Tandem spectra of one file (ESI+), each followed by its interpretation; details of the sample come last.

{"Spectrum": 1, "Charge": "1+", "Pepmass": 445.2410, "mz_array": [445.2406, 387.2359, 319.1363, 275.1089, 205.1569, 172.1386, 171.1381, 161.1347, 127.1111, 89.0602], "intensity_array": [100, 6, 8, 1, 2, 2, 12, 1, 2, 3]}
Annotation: C20H38NaO9+; most likely C20H38O9 as [M+Na]+. No structure assigned. Class: Carboxylic acids and derivatives. tR 3.4 min.
Ranked candidates for C20H38O9 [M+Na]+: CCCCCCCC(=O)OCCOCCOCCOCCOCCOCC(=O)O, p=0.52 | CCCCC(CC)C(=O)OCCOCCOCCOCCOCCOCC(=O)O, p=0.07 | other, p=0.41
Peak formulas, by exact mass: 445.2406 precursor | 275.1089 C10H20NaO7+ | 205.1569 C12H22NaO+ | 171.1381 C10H19O2+ | 127.1111 C8H15O+ | 89.0602 C4H9O2+

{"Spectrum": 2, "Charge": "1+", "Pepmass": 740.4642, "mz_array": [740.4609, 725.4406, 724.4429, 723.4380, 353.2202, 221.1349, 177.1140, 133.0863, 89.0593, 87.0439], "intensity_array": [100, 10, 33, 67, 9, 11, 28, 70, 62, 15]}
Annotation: Ion formula C32H70NO17+; adduct and structure open. tR 2.5 min.
Peak formulas, by exact mass: 740.4609 precursor | 723.4380 C32H67O17+ (loss of NH3) | 353.2202 C19H31NO5+• | 177.1140 C11H15NO+• | 133.0863 C6H13O3+ | 89.0593 C4H9O2+ | 87.0439 C4H7O2+

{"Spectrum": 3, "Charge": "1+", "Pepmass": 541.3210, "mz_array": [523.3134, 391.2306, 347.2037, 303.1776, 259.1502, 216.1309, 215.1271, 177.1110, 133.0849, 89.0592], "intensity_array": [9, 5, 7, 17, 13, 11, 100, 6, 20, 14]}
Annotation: C25H49O12+; most likely C25H48O12 as [M+H]+. No structure assigned. tR 2.8 min.
Ranked candidates for C25H48O12 [M+H]+: O=C(O)CCCCCCCC(=O)OCCOCCOCCOCCOCCOCCOCCOCCO (in silico), p=0.19 | other, p=0.81
Peak formulas, by exact mass: 523.3134 C25H47O11+ (loss of H2O) | 391.2306 C19H35O8+ | 347.2037 C17H31O7+ | 215.1271 C11H19O4+ | 177.1110 C8H17O4+ | 133.0849 C6H13O3+ | 89.0592 C4H9O2+

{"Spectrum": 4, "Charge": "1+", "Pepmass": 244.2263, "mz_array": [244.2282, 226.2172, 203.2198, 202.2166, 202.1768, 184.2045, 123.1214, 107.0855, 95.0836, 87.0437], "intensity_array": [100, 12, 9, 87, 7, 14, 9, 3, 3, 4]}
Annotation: C14H30NO2+; most likely C14H29NO2 as [M+H]+. No structure assigned. Class: Carboxylic acids and derivatives. tR 3.8 min.
Ranked candidates for C14H29NO2 [M+H]+: CCCCCCCCCCN(CCO)C(C)=O (in silico), p=0.21 | other, p=0.79
Peak formulas, by exact mass: 244.2282 precursor | 226.2172 C14H28NO+ (loss of H2O) | 202.2166 C12H28NO+ (loss of C2H2O) | 184.2045 C12H26N+ (loss of C2H4O2) | 87.0437 C4H7O2+

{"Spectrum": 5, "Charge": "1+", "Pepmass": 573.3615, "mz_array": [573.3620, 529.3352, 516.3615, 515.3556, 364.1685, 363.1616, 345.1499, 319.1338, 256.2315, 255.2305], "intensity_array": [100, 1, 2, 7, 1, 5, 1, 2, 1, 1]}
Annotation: C28H54NaO10+; most likely C28H54O10 as [M+Na]+. No structure assigned. tR 5.2 min.
Ranked candidates for C28H54O10 [M+Na]+: CCCCCCCCCCCCCC(=O)OCCOCCOCCOCCOCCOCCOCC(=O)O (in silico), p=0.22 | other, p=0.78
Peak formulas, by exact mass: 573.3620 precursor | 363.1616 C14H28NaO9+ | 345.1499 C14H26NaO8+ | 319.1338 C12H24NaO8+ | 255.2305 C16H31O2+

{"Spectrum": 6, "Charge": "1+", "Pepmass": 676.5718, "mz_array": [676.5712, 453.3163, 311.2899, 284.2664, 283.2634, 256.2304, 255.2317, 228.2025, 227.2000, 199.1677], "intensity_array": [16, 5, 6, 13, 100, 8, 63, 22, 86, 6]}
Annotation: C38H78NO8+; most likely C38H74O8 as [M+NH4]+. No structure assigned. tR 8.9 min.
Ranked candidates for C38H74O8 [M+NH4]+: CCCCCCCCCCCCCCCC(=O)OCCOCCOCCOCCOCCOC(=O)CCCCCCCCCCC, p=0.59 | other, p=0.41
Peak formulas, by exact mass: 676.5712 precursor | 283.2634 C18H35O2+ | 255.2317 C16H31O2+ | 227.2000 C14H27O2+ | 199.1677 C12H23O2+

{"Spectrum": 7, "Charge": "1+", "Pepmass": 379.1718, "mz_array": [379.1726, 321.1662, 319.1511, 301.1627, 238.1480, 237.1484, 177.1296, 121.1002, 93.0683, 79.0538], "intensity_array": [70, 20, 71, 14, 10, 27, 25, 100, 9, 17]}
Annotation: C18H28NaO7+; most likely C18H28O7 as [M+Na]+. No structure assigned. Class: Carboxylic acids and derivatives. tR 3.1 min.
Peak formulas, by exact mass: 379.1726 precursor | 321.1662 C16H26NaO5+ (loss of C2H2O2) | 319.1511 C16H24NaO5+ (loss of C2H4O2) | 237.1484 C14H21O3+ | 121.1002 C9H13+ | 79.0538 C6H7+

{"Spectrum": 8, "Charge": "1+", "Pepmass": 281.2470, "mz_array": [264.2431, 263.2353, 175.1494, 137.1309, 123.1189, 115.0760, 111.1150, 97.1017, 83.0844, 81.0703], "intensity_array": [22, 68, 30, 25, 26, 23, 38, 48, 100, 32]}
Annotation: Ion formula C18H33O2+; adduct and structure open. tR 6.2 min.
Peak formulas, by exact mass: 263.2353 C18H31O+ (loss of H2O) | 115.0760 C6H11O2+ | 97.1017 C7H13+ | 83.0844 C6H11+ | 81.0703 C6H9+

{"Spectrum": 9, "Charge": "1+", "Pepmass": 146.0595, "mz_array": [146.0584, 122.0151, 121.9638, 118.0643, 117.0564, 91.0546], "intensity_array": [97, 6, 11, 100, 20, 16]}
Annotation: Ion formula C9H8NO+; adduct and structure open. tR 2.6 min.
Peak formulas, by exact mass: 146.0584 precursor | 118.0643 C8H8N+ (loss of CO) | 117.0564 C8H7N+• | 91.0546 C7H7+ (loss of C2HNO)

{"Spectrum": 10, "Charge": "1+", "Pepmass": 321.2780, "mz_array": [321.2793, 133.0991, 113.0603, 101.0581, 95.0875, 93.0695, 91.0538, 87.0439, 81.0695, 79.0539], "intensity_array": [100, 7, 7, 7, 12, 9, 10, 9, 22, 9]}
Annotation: Ion formula C21H37O2+; adduct and structure open. tR 5.3 min.
Peak formulas, by exact mass: 321.2793 precursor | 113.0603 C6H9O2+ | 93.0695 C7H9+ | 91.0538 C7H7+ | 87.0439 C4H7O2+ | 81.0695 C6H9+ | 79.0539 C6H7+

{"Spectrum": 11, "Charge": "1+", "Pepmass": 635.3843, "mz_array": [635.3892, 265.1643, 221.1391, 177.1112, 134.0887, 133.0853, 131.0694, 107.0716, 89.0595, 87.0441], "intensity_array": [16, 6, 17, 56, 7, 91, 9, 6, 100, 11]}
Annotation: Ion formula C28H59O15+; adduct and structure open. tR 2.4 min.
Peak formulas, by exact mass: 635.3892 precursor | 265.1643 C12H25O6+ | 221.1391 C10H21O5+ | 177.1112 C8H17O4+ | 133.0853 C6H13O3+ | 131.0694 C6H11O3+ | 89.0595 C4H9O2+ | 87.0441 C4H7O2+

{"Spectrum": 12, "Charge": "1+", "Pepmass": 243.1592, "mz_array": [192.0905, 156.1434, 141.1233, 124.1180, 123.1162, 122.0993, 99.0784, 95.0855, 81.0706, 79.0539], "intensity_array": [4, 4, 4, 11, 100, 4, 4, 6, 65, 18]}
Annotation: C13H23O4+; most likely C13H22O4 as [M+H]+. No structure assigned. tR 3.4 min.
Peak formulas, by exact mass: 123.1162 C9H15+ | 95.0855 C7H11+ | 81.0706 C6H9+ | 79.0539 C6H7+

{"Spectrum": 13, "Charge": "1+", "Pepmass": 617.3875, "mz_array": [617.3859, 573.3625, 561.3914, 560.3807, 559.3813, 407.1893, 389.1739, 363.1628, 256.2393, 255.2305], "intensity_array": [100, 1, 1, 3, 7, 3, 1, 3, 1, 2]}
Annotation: C30H58NaO11+; most likely C30H58O11 as [M+Na]+. No structure assigned. tR 5.1 min.
Ranked candidates for C30H58O11 [M+Na]+: CCCCCCCCCCCCCC(=O)OCCOCCOCCOCCOCCOCCOCCOCC(=O)O (in silico), p=0.22 | other, p=0.78
Peak formulas, by exact mass: 617.3859 precursor | 255.2305 C16H31O2+

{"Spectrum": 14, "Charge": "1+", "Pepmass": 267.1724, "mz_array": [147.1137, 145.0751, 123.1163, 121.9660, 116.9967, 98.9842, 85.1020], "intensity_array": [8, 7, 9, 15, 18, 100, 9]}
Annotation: C12H28O4P+; most likely C12H27O4P as [M+H]+. No structure assigned. Class: Organic phosphoric acids and derivatives. tR 11.6 min.
Ranked candidates for C12H27O4P [M+H]+: Tributyl phosphate, CCCCOP(=O)(OCCCC)OCCCC, p=0.38 | Triisobutyl phosphate, CC(C)COP(=O)(OCC(C)C)OCC(C)C, p=0.03 | other, p=0.59
Peak formulas, by exact mass: 123.1163 C9H15+ | 98.9842 H4O4P+

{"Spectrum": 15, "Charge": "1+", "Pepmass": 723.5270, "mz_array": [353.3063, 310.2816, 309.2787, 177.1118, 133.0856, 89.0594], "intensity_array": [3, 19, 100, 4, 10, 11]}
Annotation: Ion formula C38H75O12+; adduct and structure open. tR 5.8 min.
Peak formulas, by exact mass: 309.2787 C20H37O2+ | 133.0856 C6H13O3+ | 89.0594 C4H9O2+

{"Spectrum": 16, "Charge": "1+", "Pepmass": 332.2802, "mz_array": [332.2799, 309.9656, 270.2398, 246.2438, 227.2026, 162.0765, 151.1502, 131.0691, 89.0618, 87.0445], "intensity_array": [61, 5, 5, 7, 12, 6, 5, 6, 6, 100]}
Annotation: Ion formula C18H38NO4+; adduct and structure open. tR 4.2 min.
Peak formulas, by exact mass: 332.2799 precursor | 162.0765 C6H12NO4+ | 131.0691 C6H11O3+ | 87.0445 C4H7O2+

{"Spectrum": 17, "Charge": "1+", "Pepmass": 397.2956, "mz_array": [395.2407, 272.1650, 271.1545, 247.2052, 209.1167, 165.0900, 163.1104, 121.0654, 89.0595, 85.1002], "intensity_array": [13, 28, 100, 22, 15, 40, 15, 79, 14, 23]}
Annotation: C23H41O5+; most likely C23H40O5 as [M+H]+. No structure assigned. tR 4.8 min.
Ranked candidates for C23H40O5 [M+H]+: CCCCCCC(C)(C)c1ccc(OCCOCCOCCOCCO)cc1, p=0.25 | nonoxynol 4, CCCCCCCCCc1ccc(OCCOCCOCCOCCO)cc1, p=0.19 | other, p=0.56
Peak formulas, by exact mass: 271.1545 C14H23O5+ | 247.2052 C17H27O+ | 209.1167 C12H17O3+ | 165.0900 C10H13O2+ | 121.0654 C8H9O+ | 85.1002 C6H13+

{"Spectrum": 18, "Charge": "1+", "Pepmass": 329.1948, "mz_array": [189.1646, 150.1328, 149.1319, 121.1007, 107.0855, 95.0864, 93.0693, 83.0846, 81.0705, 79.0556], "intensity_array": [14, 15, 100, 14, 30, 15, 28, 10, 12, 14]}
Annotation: C17H29O6+; most likely C17H28O6 as [M+H]+. No structure assigned. tR 3.5 min.
Peak formulas, by exact mass: 149.1319 C11H17+ | 121.1007 C9H13+ | 107.0855 C8H11+ | 93.0693 C7H9+ | 83.0846 C6H11+ | 81.0705 C6H9+

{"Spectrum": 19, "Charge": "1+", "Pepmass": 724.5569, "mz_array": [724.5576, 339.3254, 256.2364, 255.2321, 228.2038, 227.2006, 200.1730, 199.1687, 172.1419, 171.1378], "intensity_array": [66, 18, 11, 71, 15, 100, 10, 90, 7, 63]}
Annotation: C38H78NO11+; most likely C38H74O11 as [M+NH4]+. No structure assigned. tR 7.0 min.
Ranked candidates for C38H74O11 [M+NH4]+: CCCCCCCCCCCC(=O)OCCOCCOCCOCCOCCOCCOCCOCCOC(=O)CCCCCCCCC, p=0.48 | CCCCCCCCCCCCCC(=O)OCCOCCOCCOCCOCCOCCOCCOCCOC(=O)CCCCCCC (in silico), p=0.06 | other, p=0.46
Peak formulas, by exact mass: 724.5576 precursor | 339.3254 C22H43O2+ | 255.2321 C16H31O2+ | 227.2006 C14H27O2+ | 199.1687 C12H23O2+ | 171.1378 C10H19O2+

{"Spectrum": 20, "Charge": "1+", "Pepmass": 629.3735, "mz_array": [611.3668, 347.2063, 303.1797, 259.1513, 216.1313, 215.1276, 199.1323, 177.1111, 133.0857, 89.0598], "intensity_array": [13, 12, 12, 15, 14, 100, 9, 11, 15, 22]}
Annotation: C29H57O14+; most likely C29H56O14 as [M+H]+. No structure assigned. tR 2.9 min.
Ranked candidates for C29H56O14 [M+H]+: O=C(O)CCCCCCCC(=O)OCCOCCOCCOCCOCCOCCOCCOCCOCCOCCO (in silico), p=0.20 | other, p=0.80
Peak formulas, by exact mass: 347.2063 C17H31O7+ | 303.1797 C15H27O6+ | 215.1276 C11H19O4+ | 199.1323 C11H19O3+ | 177.1111 C8H17O4+ | 133.0857 C6H13O3+ | 89.0598 C4H9O2+

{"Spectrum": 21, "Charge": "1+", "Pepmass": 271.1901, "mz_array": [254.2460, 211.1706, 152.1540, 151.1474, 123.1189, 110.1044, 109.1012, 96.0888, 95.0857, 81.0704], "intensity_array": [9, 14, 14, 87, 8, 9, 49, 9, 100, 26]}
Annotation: C15H27O4+; most likely C15H26O4 as [M+H]+. No structure assigned. tR 4.1 min.
Ranked candidates for C15H26O4 [M+H]+: [(Z)-2-acetyloxyundec-5-enyl] acetate, CCCCCC=CCCC(COC(C)=O)OC(C)=O, p=0.08 | CC(=O)OCCC1C(C)(C)CCCC1(C)OC(C)=O, p=0.04 | CCCCCC=CCC(CCOC(C)=O)OC(C)=O (in silico), p=0.03 | other, p=0.85
Peak formulas, by exact mass: 151.1474 C11H19+ | 109.1012 C8H13+ | 95.0857 C7H11+ | 81.0704 C6H9+

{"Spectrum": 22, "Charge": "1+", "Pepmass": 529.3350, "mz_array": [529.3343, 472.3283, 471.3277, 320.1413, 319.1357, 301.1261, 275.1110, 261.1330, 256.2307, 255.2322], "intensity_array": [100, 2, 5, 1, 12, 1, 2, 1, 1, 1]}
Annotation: C26H50NaO9+; most likely C26H50O9 as [M+Na]+. No structure assigned. tR 5.2 min.
Ranked candidates for C26H50O9 [M+Na]+: CCCCCCCCCCCCCC(=O)OCCOCCOCCOCCOCCOCC(=O)O (in silico), p=0.21 | other, p=0.79
Peak formulas, by exact mass: 529.3343 precursor | 471.3277 C24H48NaO7+ (loss of C2H2O2) | 319.1357 C12H24NaO8+ | 301.1261 C12H22NaO7+ | 261.1330 C12H21O6+ | 255.2322 C16H31O2+

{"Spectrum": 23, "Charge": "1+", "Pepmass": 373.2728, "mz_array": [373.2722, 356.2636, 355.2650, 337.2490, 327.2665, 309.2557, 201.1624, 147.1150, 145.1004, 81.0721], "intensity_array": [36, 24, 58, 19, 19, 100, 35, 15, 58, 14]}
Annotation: Ion formula C24H37O3+; adduct and structure open. Class: Steroids and steroid derivatives. tR 3.6 min.
Peak formulas, by exact mass: 373.2722 precursor | 327.2665 C23H35O+ (loss of CH2O2) | 309.2557 C23H33+ (loss of CH2O2 + H2O) | 201.1624 C15H21+ | 145.1004 C11H13+

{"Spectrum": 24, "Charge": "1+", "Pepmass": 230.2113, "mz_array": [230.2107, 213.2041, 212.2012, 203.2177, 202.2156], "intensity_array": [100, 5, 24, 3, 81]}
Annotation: C13H28NO2+; most likely C13H27NO2 as [M+H]+. No structure assigned. tR 3.7 min.
Peak formulas, by exact mass: 230.2107 precursor | 212.2012 C13H26NO+ (loss of H2O) | 202.2156 C12H28NO+ (loss of CO)

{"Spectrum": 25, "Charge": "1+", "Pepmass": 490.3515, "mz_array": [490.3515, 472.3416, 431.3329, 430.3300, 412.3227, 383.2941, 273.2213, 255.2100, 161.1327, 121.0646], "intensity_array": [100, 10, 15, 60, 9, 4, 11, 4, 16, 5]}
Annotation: C29H48NO5+; most likely C29H47NO5 as [M+H]+. No structure assigned. Class: Steroids and steroid derivatives. tR 3.3 min.
Ranked candidates for C29H47NO5 [M+H]+: CC(=O)OC1CC(CO)CNC12OC1CC3C4CCC5CC(O)CCC5(C)C4CCC3(C)C1C2C (in silico), p=0.15 | CC(=O)OC1CCC2(C)C(CCC3C2CCC2(C)C3CC3OC4(NCC(CO)CC4O)C(C)C32)C1 (in silico), p=0.03 | other, p=0.82
Peak formulas, by exact mass: 490.3515 precursor | 472.3416 C29H46NO4+ (loss of H2O) | 430.3300 C27H44NO3+ (loss of C2H4O2) | 383.2941 C26H39O2+ | 273.2213 C19H29O+ | 255.2100 C19H27+ | 161.1327 C12H17+ | 121.0646 C8H9O+

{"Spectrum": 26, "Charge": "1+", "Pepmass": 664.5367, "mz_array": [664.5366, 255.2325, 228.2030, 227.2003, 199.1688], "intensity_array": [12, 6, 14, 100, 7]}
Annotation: C36H74NO9+; most likely C36H70O9 as [M+NH4]+. No structure assigned. tR 7.8 min.
Ranked candidates for C36H70O9 [M+NH4]+: CCCCCCCCCCCC(=O)OCCOCCOCCOCCOCCOCCOC(=O)CCCCCCCCCCC, p=0.30 | other, p=0.70
Peak formulas, by exact mass: 664.5366 precursor | 255.2325 C16H31O2+ | 227.2003 C14H27O2+ | 199.1688 C12H23O2+

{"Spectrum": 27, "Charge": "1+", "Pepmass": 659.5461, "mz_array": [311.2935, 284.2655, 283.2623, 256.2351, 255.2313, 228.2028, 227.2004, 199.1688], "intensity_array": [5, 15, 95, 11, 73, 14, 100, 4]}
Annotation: Ion formula C38H75O8+; adduct and structure open. This ion alone may not settle the call. tR 8.9 min.
Peak formulas, by exact mass: 311.2935 C20H39O2+ | 283.2623 C18H35O2+ | 255.2313 C16H31O2+ | 227.2004 C14H27O2+

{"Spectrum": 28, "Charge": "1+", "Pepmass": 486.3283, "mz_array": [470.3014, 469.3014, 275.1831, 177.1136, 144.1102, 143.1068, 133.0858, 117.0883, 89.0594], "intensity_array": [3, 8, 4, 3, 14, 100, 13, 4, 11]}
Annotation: C22H48NO10+; most likely C22H44O10 as [M+NH4]+. No structure assigned. tR 3.0 min.
Ranked candidates for C22H44O10 [M+NH4]+: CCCCCC(=O)OCCOCCOCCOCCOCCOCCOCCOCCO, p=0.45 | other, p=0.55
Peak formulas, by exact mass: 469.3014 C22H45O10+ (loss of NH3) | 143.1068 C8H15O2+ | 133.0858 C6H13O3+ | 89.0594 C4H9O2+

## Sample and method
Species: Homo sapiens
MS platform: maXis
Extract: 90% ethanol-water
Material: feces (swab extract)
Study: AMG Veg 500 09222016
Accession: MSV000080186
